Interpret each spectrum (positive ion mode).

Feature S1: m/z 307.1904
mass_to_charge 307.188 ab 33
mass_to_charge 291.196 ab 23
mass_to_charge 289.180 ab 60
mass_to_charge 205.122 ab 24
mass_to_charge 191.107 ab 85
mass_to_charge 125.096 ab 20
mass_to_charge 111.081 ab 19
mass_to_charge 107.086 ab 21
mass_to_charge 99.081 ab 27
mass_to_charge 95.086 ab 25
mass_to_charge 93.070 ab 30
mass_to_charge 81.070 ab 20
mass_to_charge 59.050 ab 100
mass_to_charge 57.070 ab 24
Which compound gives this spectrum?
The ion is C18H27O4+. (p = 0.99). Retention 4.5 min.
Peaks:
  57.070 C4H9+
  59.050 C3H7O+
  81.070 C6H9+
  93.070 C7H9+
  95.086 C7H11+
  99.081 C6H11O+
  107.086 C8H11+
  111.081 C7H11O+
  125.096 C8H13O+
  191.107 C12H15O2+
  205.122 C13H17O2+
  289.180 C18H25O3+
  307.188 C18H27O4+ (precursor)

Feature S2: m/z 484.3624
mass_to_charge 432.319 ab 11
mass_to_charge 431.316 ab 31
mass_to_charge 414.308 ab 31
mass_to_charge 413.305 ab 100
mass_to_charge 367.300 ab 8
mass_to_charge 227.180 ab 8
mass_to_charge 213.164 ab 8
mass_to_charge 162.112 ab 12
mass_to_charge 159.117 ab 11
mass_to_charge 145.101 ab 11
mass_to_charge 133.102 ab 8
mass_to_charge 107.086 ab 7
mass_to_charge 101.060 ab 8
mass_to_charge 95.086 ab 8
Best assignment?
Likely formula C27H46O6 ([M+NH4]+, ion C27H50NO6+). (p = 0.98). Retention 4.5 min.
Candidates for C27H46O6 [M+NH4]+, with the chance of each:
  CC(CCC(O)C(C)C(=O)O)C1CCC2C3C(O)CC4CC(O)CCC4(C)C3CC(O)C12C (13%)
  CC(CCCC(C)(O)C(=O)O)C1CCC2C3C(O)CC4CC(O)CCC4(C)C3CC(O)C12C (11%)
  CC(CCC(O)C(C)C(=O)O)C1C(O)CC2C3C(O)CC4CC(O)CCC4(C)C3CCC21C (3%)
  something else (73%)
Peaks:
  95.086 C7H11+
  101.060 C5H9O2+
  107.086 C8H11+
  133.102 C10H13+
  145.101 C11H13+
  159.117 C12H15+
  162.112 C7H16NO3+
  213.164 C16H21+
  227.180 C17H23+
  367.300 C26H39O+
  413.305 C27H41O3+
  431.316 C27H43O4+

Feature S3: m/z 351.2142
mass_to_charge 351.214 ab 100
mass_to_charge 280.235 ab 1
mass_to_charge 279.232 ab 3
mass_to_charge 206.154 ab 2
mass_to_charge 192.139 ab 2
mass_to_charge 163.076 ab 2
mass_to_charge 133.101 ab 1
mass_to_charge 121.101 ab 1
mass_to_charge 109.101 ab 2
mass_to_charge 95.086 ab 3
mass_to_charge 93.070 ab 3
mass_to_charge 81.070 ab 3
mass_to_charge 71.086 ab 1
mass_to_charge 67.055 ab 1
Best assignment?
Likely formula C18H32O5 ([M+Na]+, ion C18H32NaO5+). (p = 0.92). Retention 4.5 min.
Peaks:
  67.055 C5H7+
  71.086 C5H11+
  81.070 C6H9+
  93.070 C7H9+
  95.086 C7H11+
  109.101 C8H13+
  121.101 C9H13+
  133.101 C10H13+
  163.076 C10H11O2+
  351.214 C18H32NaO5+ (precursor)

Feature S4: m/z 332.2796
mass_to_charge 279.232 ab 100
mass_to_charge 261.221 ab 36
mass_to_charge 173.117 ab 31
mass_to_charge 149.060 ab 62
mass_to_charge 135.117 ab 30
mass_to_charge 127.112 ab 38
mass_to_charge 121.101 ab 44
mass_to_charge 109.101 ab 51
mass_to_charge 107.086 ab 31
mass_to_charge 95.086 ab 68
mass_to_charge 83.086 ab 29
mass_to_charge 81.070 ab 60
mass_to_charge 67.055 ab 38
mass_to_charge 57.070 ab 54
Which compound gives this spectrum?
Likely formula C18H34O4 ([M+NH4]+, ion C18H38NO4+). (p = 0.96). Retention 4.5 min.
Peaks:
  57.070 C4H9+
  67.055 C5H7+
  81.070 C6H9+
  83.086 C6H11+
  95.086 C7H11+
  107.086 C8H11+
  109.101 C8H13+
  121.101 C9H13+
  127.112 C8H15O+
  135.117 C10H15+
  173.117 C9H17O3+
  261.221 C18H29O+
  279.232 C18H31O2+

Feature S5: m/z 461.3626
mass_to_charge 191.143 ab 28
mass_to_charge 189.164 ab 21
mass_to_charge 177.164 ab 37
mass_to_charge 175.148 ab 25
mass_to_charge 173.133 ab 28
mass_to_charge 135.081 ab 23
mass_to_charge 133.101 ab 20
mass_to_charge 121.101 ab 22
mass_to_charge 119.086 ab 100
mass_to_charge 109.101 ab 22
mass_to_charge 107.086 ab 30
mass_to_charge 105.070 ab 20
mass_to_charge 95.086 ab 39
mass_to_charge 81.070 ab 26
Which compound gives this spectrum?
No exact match. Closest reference: Panaxatriol, CC1(C)CCCC(C)(C2CCC3(C)C2C(O)CC2C4(C)CCC(O)C(C)(C)C4C(O)CC23C)O1 ([M+H-H2O]+ 459.3833), shifted by +1.9793 (+O -CH2). That gives C29H49O4+. The link is tentative. Retention 4.6 min.
Peaks:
  81.070 C6H9+
  95.086 C7H11+
  105.070 C8H9+
  107.086 C8H11+
  109.101 C8H13+
  119.086 C9H11+
  121.101 C9H13+
  133.101 C10H13+
  135.081 C9H11O+
  173.133 C13H17+
  175.148 C13H19+
  177.164 C13H21+
  189.164 C14H21+
  191.143 C13H19O+

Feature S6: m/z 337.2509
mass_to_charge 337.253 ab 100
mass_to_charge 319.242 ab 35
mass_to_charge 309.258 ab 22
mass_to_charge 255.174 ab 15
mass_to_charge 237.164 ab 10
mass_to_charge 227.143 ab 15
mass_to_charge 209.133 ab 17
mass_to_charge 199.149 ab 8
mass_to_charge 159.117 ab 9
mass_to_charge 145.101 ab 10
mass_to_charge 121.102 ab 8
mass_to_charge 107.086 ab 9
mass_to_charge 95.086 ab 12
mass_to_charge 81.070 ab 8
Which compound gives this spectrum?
The ion is C24H33O+. (p = 0.90). Retention 4.7 min.
Peaks:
  81.070 C6H9+
  95.086 C7H11+
  107.086 C8H11+
  121.102 C9H13+
  145.101 C11H13+
  159.117 C12H15+
  199.149 C15H19+
  209.133 C16H17+
  227.143 C16H19O+
  237.164 C18H21+
  255.174 C18H23O+
  309.258 C23H33+
  319.242 C24H31+
  337.253 C24H33O+ (precursor)

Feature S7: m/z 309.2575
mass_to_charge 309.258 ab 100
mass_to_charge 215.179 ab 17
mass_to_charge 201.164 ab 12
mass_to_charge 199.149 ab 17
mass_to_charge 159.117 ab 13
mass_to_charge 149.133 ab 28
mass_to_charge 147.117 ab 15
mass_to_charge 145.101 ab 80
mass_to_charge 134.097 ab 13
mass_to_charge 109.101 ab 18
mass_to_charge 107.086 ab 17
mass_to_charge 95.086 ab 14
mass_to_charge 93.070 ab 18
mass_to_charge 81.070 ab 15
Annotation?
The ion is C23H33+. May be an in-source fragment. (p = 0.91). Retention 4.7 min.
Peaks:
  81.070 C6H9+
  93.070 C7H9+
  95.086 C7H11+
  107.086 C8H11+
  109.101 C8H13+
  145.101 C11H13+
  147.117 C11H15+
  149.133 C11H17+
  159.117 C12H15+
  199.149 C15H19+
  201.164 C15H21+
  215.179 C16H23+
  309.258 C23H33+ (precursor)

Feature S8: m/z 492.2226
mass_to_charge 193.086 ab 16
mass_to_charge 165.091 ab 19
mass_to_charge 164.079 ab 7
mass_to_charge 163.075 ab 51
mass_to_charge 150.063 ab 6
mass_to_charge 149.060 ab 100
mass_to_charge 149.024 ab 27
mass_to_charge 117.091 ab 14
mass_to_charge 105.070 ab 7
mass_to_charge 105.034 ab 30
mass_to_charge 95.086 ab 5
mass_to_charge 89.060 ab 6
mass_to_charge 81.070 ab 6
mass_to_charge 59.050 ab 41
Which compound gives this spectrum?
Likely formula C25H30O9 ([M+NH4]+, ion C25H34NO9+). (p = 0.95). Retention 4.7 min.
Peaks:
  59.050 C3H7O+
  81.070 C6H9+
  89.060 C4H9O2+
  95.086 C7H11+
  105.034 C7H5O+
  105.070 C8H9+
  117.091 C6H13O2+
  149.024 C8H5O3+
  149.060 C9H9O2+
  163.075 C10H11O2+
  165.091 C10H13O2+
  193.086 C11H13O3+

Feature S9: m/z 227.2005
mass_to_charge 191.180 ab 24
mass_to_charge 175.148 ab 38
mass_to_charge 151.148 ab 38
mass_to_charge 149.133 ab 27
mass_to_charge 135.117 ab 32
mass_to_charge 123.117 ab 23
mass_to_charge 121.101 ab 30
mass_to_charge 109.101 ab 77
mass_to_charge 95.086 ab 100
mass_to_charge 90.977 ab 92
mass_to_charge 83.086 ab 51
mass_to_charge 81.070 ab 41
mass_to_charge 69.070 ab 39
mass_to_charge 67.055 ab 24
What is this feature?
Likely formula C14H26O2 ([M+H]+, ion C14H27O2+). (p = 0.97). Retention 4.9 min.
Peaks:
  67.055 C5H7+
  69.070 C5H9+
  81.070 C6H9+
  83.086 C6H11+
  95.086 C7H11+
  109.101 C8H13+
  121.101 C9H13+
  123.117 C9H15+
  149.133 C11H17+
  151.148 C11H19+
  175.148 C13H19+
  191.180 C14H23+

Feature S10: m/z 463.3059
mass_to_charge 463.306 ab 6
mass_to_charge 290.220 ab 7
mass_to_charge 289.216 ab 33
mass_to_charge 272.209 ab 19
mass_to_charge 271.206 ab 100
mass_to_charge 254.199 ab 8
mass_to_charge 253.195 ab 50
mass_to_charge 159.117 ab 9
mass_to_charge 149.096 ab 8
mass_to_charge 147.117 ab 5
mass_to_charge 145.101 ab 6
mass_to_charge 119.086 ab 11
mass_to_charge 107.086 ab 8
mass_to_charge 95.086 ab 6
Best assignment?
Likely formula C27H42O6 ([M+H]+, ion C27H43O6+). (p = 0.95). Retention 4.9 min.
Peaks:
  95.086 C7H11+
  107.086 C8H11+
  119.086 C9H11+
  145.101 C11H13+
  147.117 C11H15+
  149.096 C10H13O+
  159.117 C12H15+
  253.195 C19H25+
  271.206 C19H27O+
  289.216 C19H29O2+
  463.306 C27H43O6+ (precursor)

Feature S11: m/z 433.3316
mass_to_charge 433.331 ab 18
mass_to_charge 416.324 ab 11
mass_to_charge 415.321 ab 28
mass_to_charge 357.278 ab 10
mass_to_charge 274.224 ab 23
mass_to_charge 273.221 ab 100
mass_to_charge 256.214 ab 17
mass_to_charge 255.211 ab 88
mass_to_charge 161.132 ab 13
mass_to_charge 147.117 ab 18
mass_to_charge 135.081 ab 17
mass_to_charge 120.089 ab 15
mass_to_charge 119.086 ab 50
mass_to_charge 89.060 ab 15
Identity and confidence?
The ion is C27H45O4+. (p = 0.99). Retention 4.9 min.
Peaks:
  119.086 C9H11+
  135.081 C9H11O+
  147.117 C11H15+
  161.132 C12H17+
  255.211 C19H27+
  273.221 C19H29O+
  357.278 C24H37O2+
  415.321 C27H43O3+
  433.331 C27H45O4+ (precursor)

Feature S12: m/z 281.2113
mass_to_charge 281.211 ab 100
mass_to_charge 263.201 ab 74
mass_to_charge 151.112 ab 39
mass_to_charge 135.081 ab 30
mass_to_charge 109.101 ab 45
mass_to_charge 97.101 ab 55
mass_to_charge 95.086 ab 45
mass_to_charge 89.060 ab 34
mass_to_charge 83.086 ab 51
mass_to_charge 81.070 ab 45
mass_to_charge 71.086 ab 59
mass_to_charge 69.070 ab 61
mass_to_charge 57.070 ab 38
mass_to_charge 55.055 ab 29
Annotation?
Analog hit: FA 18:2;O | [M+H-H2O]+ | delta +1.9793 | +O -CH2. Ion formula C17H29O3+. The formula is firmer than the structure. Retention 4.9 min.
Peaks:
  55.055 C4H7+
  57.070 C4H9+
  69.070 C5H9+
  71.086 C5H11+
  81.070 C6H9+
  83.086 C6H11+
  95.086 C7H11+
  97.101 C7H13+
  109.101 C8H13+
  135.081 C9H11O+
  151.112 C10H15O+
  263.201 C17H27O2+
  281.211 C17H29O3+ (precursor)

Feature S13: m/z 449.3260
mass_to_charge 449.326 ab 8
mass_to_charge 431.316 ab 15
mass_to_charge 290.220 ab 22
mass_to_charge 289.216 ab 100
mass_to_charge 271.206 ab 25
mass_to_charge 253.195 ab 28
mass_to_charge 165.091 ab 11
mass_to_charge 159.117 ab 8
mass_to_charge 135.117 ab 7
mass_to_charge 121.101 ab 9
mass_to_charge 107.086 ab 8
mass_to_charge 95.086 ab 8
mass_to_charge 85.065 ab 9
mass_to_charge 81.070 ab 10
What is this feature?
The ion is C27H45O5+. (p = 1.00). Retention 4.9 min.
Peaks:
  81.070 C6H9+
  85.065 C5H9O+
  95.086 C7H11+
  107.086 C8H11+
  121.101 C9H13+
  135.117 C10H15+
  159.117 C12H15+
  165.091 C10H13O2+
  271.206 C19H27O+
  289.216 C19H29O2+
  431.316 C27H43O4+
  449.326 C27H45O5+ (precursor)

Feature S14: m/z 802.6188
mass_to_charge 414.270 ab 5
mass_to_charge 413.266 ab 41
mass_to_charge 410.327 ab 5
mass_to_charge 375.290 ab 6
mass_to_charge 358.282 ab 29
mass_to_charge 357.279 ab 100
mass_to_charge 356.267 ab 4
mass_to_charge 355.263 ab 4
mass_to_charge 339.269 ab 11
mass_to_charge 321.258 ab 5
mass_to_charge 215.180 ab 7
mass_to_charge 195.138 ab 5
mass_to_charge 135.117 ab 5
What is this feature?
The ion is C48H84NO8+. This ion alone may not settle the call. (p = 0.97). Retention 5.0 min.
Peaks:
  135.117 C10H15+
  195.138 C12H19O2+
  215.180 C16H23+
  321.258 C24H33+
  339.269 C24H35O+
  355.263 C24H35O2+
  357.279 C24H37O2+
  375.290 C24H39O3+
  410.327 C24H44NO4+

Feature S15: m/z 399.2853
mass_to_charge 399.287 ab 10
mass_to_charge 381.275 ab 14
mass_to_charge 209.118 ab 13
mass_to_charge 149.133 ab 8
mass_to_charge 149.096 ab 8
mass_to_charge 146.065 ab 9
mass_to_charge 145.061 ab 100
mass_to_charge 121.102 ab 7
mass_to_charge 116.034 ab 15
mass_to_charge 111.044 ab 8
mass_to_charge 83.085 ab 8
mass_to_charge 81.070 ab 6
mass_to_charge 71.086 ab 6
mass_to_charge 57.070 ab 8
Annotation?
Best ion formula, uncertain: C21H39N2O5+. (p = 0.77). Retention 5.2 min.
Peaks:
  57.070 C4H9+
  71.086 C5H11+
  81.070 C6H9+
  83.085 C6H11+
  111.044 C6H7O2+
  116.034 C4H6NO3+
  121.102 C9H13+
  145.061 C5H9N2O3+
  149.096 C10H13O+
  149.133 C11H17+
  209.118 C12H17O3+
  381.275 C21H37N2O4+
  399.287 C21H39N2O5+ (precursor)

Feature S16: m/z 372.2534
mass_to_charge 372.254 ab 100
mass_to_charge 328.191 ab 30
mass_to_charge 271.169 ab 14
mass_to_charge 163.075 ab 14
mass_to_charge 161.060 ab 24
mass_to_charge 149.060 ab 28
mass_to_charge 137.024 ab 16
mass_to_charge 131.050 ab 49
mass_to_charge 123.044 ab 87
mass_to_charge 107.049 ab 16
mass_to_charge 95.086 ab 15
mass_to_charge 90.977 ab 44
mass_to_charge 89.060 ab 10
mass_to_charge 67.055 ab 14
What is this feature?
Likely formula C23H33NO3 ([M+H]+, ion C23H34NO3+). (p = 0.95). Retention 5.2 min.
Candidates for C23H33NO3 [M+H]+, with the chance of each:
  CC(C)CNC(=O)C=CC=CCCCCCCC=Cc1ccc(O)c(O)c1 (in silico) (12%)
  CC(C)CNC(=O)C=CCCCCCCCC=Cc1ccc2c(c1)OCO2 (4%)
  O=C(C=CCCCCCCCCC=Cc1ccc(O)c(O)c1)N1CCCC1 (in silico) (3%)
  something else (81%)
Peaks:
  67.055 C5H7+
  95.086 C7H11+
  107.049 C7H7O+
  123.044 C7H7O2+
  131.050 C9H7O+
  137.024 C7H5O3+
  149.060 C9H9O2+
  161.060 C10H9O2+
  163.075 C10H11O2+
  271.169 C18H23O2+
  328.191 C20H26NO3+
  372.254 C23H34NO3+ (precursor)

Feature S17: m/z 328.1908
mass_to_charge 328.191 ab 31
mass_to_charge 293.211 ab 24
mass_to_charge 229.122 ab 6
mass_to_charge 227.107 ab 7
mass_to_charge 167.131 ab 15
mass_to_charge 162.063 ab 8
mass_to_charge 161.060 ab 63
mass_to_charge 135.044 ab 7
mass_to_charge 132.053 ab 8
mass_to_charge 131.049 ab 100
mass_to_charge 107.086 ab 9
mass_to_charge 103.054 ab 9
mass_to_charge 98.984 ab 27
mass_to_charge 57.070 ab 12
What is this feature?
The ion is C20H26NO3+. (p = 1.00). Retention 5.2 min.
Peaks:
  57.070 C4H9+
  103.054 C8H7+
  107.086 C8H11+
  131.049 C9H7O+
  135.044 C8H7O2+
  161.060 C10H9O2+
  227.107 C15H15O2+
  229.122 C15H17O2+
  328.191 C20H26NO3+ (precursor)

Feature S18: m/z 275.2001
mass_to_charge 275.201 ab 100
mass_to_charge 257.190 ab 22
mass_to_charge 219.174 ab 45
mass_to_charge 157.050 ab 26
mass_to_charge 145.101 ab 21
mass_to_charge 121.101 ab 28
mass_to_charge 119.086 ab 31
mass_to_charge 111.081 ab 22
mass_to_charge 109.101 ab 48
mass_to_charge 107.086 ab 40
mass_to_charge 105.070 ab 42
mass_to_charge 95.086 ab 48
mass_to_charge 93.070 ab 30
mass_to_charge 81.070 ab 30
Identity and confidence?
The ion is C18H27O2+. (p = 0.96). Retention 5.3 min.
Peaks:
  81.070 C6H9+
  93.070 C7H9+
  95.086 C7H11+
  105.070 C8H9+
  107.086 C8H11+
  109.101 C8H13+
  111.081 C7H11O+
  119.086 C9H11+
  121.101 C9H13+
  145.101 C11H13+
  219.174 C15H23O+
  257.190 C18H25O+
  275.201 C18H27O2+ (precursor)

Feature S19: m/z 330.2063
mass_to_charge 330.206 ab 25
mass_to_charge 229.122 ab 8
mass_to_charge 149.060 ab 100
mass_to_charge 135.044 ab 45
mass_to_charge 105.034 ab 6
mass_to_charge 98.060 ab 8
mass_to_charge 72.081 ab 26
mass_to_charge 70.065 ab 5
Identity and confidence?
The ion is C20H28NO3+. (p = 1.00). Retention 5.3 min.
Peaks:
  70.065 C4H8N+
  72.081 C4H10N+
  98.060 C5H8NO+
  105.034 C7H5O+
  135.044 C8H7O2+
  149.060 C9H9O2+
  229.122 C15H17O2+
  330.206 C20H28NO3+ (precursor)

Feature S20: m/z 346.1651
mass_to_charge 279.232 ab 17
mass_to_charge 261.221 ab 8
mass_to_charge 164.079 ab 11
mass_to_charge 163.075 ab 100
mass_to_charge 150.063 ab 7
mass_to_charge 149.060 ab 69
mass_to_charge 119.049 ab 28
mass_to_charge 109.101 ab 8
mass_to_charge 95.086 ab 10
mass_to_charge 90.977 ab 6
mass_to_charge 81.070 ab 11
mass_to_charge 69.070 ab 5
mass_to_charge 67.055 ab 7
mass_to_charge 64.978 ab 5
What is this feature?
Likely formula C19H20O5 ([M+NH4]+, ion C19H24NO5+). Likely class: Benzene and substituted derivatives. (p = 0.94). Retention 5.3 min.
Candidates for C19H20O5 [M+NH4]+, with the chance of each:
  2-(2-benzoyloxyethoxy)ethyl 4-methylbenzoate, Cc1ccc(C(=O)OCCOCCOC(=O)c2ccccc2)cc1 (39%)
  Cc1cccc(C(=O)OCCOCCOC(=O)c2ccccc2)c1 (in silico) (4%)
  something else (57%)
Peaks:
  67.055 C5H7+
  69.070 C5H9+
  81.070 C6H9+
  95.086 C7H11+
  109.101 C8H13+
  119.049 C8H7O+
  149.060 C9H9O2+
  163.075 C10H11O2+

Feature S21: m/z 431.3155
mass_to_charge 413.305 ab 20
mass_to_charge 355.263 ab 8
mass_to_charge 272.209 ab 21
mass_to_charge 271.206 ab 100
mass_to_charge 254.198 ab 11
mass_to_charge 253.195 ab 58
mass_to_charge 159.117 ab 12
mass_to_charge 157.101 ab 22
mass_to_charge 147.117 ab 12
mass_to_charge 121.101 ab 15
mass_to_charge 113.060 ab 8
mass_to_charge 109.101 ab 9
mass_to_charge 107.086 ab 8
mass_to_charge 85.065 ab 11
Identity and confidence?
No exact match. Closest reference: diosgenin, CC1CCC2(OC1)OC1CC3C4CC=C5CC(O)CCC5(C)C4CCC3(C)C1C2C ([M+H]+ 415.3207), shifted by +15.9949 (+O). That gives C27H42O4 ([M+H]+). Probably an extra oxygen (hydroxylated or oxidized form); the site is not known. The formula is firmer than the structure. Retention 5.5 min.
Peaks:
  107.086 C8H11+
  109.101 C8H13+
  121.101 C9H13+
  147.117 C11H15+
  157.101 C12H13+
  159.117 C12H15+
  253.195 C19H25+
  271.206 C19H27O+

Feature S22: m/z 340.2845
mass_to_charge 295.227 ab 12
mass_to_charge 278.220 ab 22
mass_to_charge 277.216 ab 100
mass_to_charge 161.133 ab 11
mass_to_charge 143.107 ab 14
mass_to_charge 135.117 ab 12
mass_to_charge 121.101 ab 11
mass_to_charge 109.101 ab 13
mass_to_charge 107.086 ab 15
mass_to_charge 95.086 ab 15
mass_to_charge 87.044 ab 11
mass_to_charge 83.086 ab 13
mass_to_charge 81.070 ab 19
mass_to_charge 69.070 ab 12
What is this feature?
The ion is C20H38NO3+. (p = 1.00). Retention 5.7 min.
Peaks:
  69.070 C5H9+
  81.070 C6H9+
  83.086 C6H11+
  87.044 C4H7O2+
  95.086 C7H11+
  107.086 C8H11+
  109.101 C8H13+
  121.101 C9H13+
  135.117 C10H15+
  143.107 C8H15O2+
  161.133 C12H17+
  277.216 C18H29O2+
  295.227 C18H31O3+

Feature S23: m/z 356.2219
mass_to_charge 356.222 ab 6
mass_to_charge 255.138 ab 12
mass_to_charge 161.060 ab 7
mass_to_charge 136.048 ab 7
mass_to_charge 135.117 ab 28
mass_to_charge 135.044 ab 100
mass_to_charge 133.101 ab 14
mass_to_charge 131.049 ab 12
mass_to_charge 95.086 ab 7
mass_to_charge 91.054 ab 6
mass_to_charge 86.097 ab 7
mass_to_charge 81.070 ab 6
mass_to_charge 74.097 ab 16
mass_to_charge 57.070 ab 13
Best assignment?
The ion is C22H30NO3+. Likely class: Benzodioxoles. (p = 1.00). Retention 5.7 min.
Peaks:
  57.070 C4H9+
  74.097 C4H12N+
  81.070 C6H9+
  86.097 C5H12N+
  91.054 C7H7+
  95.086 C7H11+
  131.049 C9H7O+
  133.101 C10H13+
  135.044 C8H7O2+
  135.117 C10H15+
  161.060 C10H9O2+
  255.138 C17H19O2+
  356.222 C22H30NO3+ (precursor)

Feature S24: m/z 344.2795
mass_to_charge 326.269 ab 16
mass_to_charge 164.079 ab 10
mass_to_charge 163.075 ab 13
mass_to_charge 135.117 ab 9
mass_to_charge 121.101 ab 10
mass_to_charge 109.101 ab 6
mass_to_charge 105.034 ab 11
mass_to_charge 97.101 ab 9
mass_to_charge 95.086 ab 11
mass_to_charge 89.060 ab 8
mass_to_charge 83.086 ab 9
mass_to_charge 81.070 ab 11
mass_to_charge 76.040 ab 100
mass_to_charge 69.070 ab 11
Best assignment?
The ion is C19H38NO4+. Likely class: Carboxylic acids and derivatives. (p = 1.00). Retention 5.8 min.
Peaks:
  69.070 C5H9+
  76.040 C2H6NO2+
  81.070 C6H9+
  83.086 C6H11+
  95.086 C7H11+
  97.101 C7H13+
  105.034 C7H5O+
  109.101 C8H13+
  121.101 C9H13+
  135.117 C10H15+
  163.075 C10H11O2+
  326.269 C19H36NO3+

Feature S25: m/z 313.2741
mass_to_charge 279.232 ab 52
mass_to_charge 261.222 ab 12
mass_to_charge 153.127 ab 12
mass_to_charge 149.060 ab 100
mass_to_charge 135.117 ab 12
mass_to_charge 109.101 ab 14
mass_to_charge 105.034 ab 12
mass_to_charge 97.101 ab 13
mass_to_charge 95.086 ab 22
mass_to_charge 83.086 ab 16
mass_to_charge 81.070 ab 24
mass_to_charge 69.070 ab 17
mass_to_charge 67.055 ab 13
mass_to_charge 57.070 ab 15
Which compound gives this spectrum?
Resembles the [M+H]+ spectrum of FA 18:1;O2 (m/z 315.2530); the precursor differs by +CH2 -O. That gives C19H36O3 ([M+H]+). The scaffold is a hypothesis. Retention 5.9 min.
Peaks:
  57.070 C4H9+
  67.055 C5H7+
  69.070 C5H9+
  81.070 C6H9+
  83.086 C6H11+
  95.086 C7H11+
  97.101 C7H13+
  109.101 C8H13+
  135.117 C10H15+
  153.127 C10H17O+
  261.222 C18H29O+
  279.232 C18H31O2+

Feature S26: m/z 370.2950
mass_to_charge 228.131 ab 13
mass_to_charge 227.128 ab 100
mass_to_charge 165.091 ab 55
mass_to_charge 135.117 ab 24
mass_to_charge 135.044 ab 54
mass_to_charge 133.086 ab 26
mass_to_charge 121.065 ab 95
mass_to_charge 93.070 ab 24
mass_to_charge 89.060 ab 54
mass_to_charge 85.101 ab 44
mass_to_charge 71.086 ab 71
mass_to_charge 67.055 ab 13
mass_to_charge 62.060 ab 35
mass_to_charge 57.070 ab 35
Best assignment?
The ion is C21H40NO4+. (p = 1.00). Retention 5.9 min.
Peaks:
  57.070 C4H9+
  67.055 C5H7+
  71.086 C5H11+
  85.101 C6H13+
  93.070 C7H9+
  121.065 C8H9O+
  135.044 C8H7O2+
  135.117 C10H15+
  165.091 C10H13O2+
  227.128 C12H19O4+

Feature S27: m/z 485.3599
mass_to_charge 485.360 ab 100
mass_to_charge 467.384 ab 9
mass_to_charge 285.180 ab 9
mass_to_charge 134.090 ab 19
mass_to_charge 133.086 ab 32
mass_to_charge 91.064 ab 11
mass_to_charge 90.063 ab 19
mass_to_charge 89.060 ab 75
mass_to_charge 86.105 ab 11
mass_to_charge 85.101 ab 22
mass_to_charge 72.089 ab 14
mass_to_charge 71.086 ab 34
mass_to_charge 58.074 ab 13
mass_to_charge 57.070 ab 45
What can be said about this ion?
Likely formula C29H50O4 ([M+Na]+, ion C29H50NaO4+). This ion alone may not settle the call. (p = 0.91). Retention 6.0 min.
Peaks:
  57.070 C4H9+
  71.086 C5H11+
  85.101 C6H13+
  485.360 C29H50NaO4+ (precursor)

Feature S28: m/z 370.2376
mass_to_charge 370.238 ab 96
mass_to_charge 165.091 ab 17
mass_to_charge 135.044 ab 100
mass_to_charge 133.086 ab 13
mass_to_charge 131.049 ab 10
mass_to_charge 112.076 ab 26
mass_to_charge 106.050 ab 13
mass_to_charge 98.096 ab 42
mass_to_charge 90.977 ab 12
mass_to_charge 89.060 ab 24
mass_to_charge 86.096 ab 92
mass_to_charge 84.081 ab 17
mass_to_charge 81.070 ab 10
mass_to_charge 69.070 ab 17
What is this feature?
Likely formula C23H31NO3 ([M+H]+, ion C23H32NO3+). Likely class: Benzodioxoles. (p = 0.95). Retention 6.1 min.
Candidates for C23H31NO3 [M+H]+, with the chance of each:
  O=C(C=CCCCCCCC=Cc1ccc2c(c1)OCO2)N1CCCCC1 (47%)
  something else (53%)
Peaks:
  69.070 C5H9+
  81.070 C6H9+
  84.081 C5H10N+
  86.096 C5H12N+
  98.096 C6H12N+
  106.050 C3H8NO3+
  112.076 C6H10NO+
  131.049 C9H7O+
  135.044 C8H7O2+
  165.091 C10H13O2+
  370.238 C23H32NO3+ (precursor)

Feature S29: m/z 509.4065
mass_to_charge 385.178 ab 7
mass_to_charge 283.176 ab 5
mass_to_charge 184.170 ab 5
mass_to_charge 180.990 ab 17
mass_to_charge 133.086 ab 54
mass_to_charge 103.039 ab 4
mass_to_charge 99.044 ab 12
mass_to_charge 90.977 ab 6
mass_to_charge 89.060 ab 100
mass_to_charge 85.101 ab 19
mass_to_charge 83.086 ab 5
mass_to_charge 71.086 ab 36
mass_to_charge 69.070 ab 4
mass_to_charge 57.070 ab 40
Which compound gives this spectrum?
Likely formula C27H56O8 ([M+H]+, ion C27H57O8+). (p = 0.95). Retention 6.1 min.
Candidates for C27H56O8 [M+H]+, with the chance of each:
  CCCCCCCCCCCCCOCCOCCOCCOCCOCCOCCOCCO (30%)
  CC(C)CCCCCCCCCCOCCOCCOCCOCCOCCOCCOCCO (10%)
  something else (60%)
Peaks:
  57.070 C4H9+
  69.070 C5H9+
  71.086 C5H11+
  83.086 C6H11+
  85.101 C6H13+
  99.044 C5H7O2+
  103.039 C4H7O3+
  283.176 C12H27O7+

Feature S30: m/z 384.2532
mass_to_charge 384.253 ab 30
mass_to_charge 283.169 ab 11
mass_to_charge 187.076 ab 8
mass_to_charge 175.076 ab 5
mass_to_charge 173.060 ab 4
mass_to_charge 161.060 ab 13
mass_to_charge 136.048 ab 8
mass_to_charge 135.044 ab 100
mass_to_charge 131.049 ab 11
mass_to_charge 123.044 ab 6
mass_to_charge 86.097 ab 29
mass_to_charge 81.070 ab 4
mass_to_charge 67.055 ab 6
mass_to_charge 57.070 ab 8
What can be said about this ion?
guineensine, C24H33NO3, [M+H]+, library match (level 2). SMILES C(C=CC=CC(=O)NCC(C)C)CCCCCC=Cc1ccc2c(c1)OCO2 Chain, branch and double-bond positions are not determined. Retention 6.2 min.
Peaks:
  57.070 C4H9+
  67.055 C5H7+
  81.070 C6H9+
  86.097 C5H12N+
  123.044 C7H7O2+
  131.049 C9H7O+
  135.044 C8H7O2+
  161.060 C10H9O2+
  173.060 C11H9O2+
  175.076 C11H11O2+
  187.076 C12H11O2+
  283.169 C19H23O2+
  384.253 C24H34NO3+ (precursor)

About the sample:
Sample origin: Homo sapiens
Instrument: Q Exactive
Study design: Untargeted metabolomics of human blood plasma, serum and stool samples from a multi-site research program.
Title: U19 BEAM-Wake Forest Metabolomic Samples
